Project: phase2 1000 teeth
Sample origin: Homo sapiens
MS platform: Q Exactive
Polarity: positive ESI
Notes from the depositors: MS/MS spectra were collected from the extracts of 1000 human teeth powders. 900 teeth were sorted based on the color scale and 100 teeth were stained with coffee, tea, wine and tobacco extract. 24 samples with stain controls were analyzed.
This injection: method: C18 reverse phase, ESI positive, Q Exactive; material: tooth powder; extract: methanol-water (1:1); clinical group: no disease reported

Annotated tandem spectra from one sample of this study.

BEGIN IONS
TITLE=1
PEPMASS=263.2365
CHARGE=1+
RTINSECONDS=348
263.2368 100 C18H31O+ precursor
245.2264 65 C18H29+ (H2O lost)
95.0855 44 C7H11+
81.0700 44 C6H9+
109.1012 31 C8H13+
133.1012 24 C10H13+
107.0856 19 C8H11+
121.1012 19 C9H13+
123.1168 18 C9H15+
161.1327 16 C12H17+
147.1169 16 C11H15+
119.0856 16 C9H11+
135.1169 15 C10H15+
93.0699 13 C7H9+
END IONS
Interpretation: Ion formula C18H31O+; adduct and structure open. Class: Fatty Acyls. Confidence 1.00.

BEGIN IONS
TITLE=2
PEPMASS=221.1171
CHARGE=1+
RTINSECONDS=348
133.0648 100 C9H9O+ (C4H8O2 lost)
221.1173 27 C13H17O3+ precursor
107.0855 26 C8H11+
151.0755 23 C9H11O2+ (C4H6O lost)
95.0855 8 C7H11+
109.1013 7 C8H13+
81.0701 7 C6H9+
105.0699 5 C8H9+
123.1166 5 C9H15+ (C4H2O3 lost)
180.1018 5
119.0857 4 C9H11+
END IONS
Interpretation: Ion formula C13H17O3+; adduct and structure open. Confidence 1.00.

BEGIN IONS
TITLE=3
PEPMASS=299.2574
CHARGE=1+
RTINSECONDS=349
141.1273 100 C9H17O+
81.0700 97 C6H9+
97.1012 81 C7H13+
83.0857 69 C6H11+
95.0855 63 C7H11+
123.1168 58 C9H15+
109.1012 51 C8H13+
245.2263 46 C18H29+ (3 H2O lost)
299.2577 45 C18H35O3+ precursor
111.1168 38 C8H15+
263.2368 35 C18H31O+ (2 H2O lost)
107.0855 35 C8H11+
133.1012 29 C10H13+
253.2525 25 C17H33O+ (CH2O2 lost)
END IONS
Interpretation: Ion formula C18H35O3+; adduct and structure open. Confidence 1.00.

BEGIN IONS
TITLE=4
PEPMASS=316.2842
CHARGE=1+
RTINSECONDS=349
299.2576 100 C18H35O3+ (NH3 lost)
81.0700 45 C6H9+
97.1012 42 C7H13+
141.1273 41 C9H17O+
245.2264 37 C18H29+ (H9NO3 lost)
263.2368 36 C18H31O+ (2 H2O + NH3 lost)
83.0856 35 C6H11+
95.0856 33 C7H11+
123.1168 25 C9H15+
109.1012 25 C8H13+
111.1168 23 C8H15+
281.2473 21 C18H33O2+ (H2O + NH3 lost)
253.2523 15 C17H33O+ (CH5NO2 lost)
133.1012 14 C10H13+
END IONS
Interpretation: Ion formula C18H38NO3+; adduct and structure open. Class: Fatty Acyls. Confidence 1.00.

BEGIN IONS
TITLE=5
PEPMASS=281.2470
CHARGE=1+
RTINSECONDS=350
81.0700 100 C6H9+
95.0855 84 C7H11+
83.0856 53 C6H11+
97.1012 52 C7H13+
109.1012 51 C8H13+
123.1167 33 C9H15+
245.2262 29 C18H29+ (2 H2O lost)
141.1273 28 C9H17O+
133.1011 25 C10H13+
107.0855 24 C8H11+
85.1012 22 C6H13+
155.1431 21 C10H19O+
147.1168 19 C11H15+
119.0854 18 C9H11+
END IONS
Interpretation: Ion formula C18H33O2+; adduct and structure open. Class: Fatty Acyls. Confidence 1.00.
